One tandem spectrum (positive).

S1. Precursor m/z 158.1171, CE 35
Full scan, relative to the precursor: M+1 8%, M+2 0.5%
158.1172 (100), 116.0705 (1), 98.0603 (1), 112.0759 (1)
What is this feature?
Ion formula C8H16NO2+; adduct and structure open. (p = 0.99). RT 4.2 min.
Peaks:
- m/z 98.0603 C5H8NO+ (C3H8O lost)
- m/z 112.0759 C6H10NO+ (C2H6O lost)
- m/z 116.0705 C5H10NO2+ (C3H6 lost)
- m/z 158.1172 precursor

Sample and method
Organism or sample type: Mus musculus
MS platform: Thermo Q Exactive Orbitrap
Health: normal pregnancy (euglycemic)
Treatment: 13C-glucose infusion of dam for 3 hours
Time: embryonic day 15
Genotype: wild type dam
Material: fetal brain
Sample: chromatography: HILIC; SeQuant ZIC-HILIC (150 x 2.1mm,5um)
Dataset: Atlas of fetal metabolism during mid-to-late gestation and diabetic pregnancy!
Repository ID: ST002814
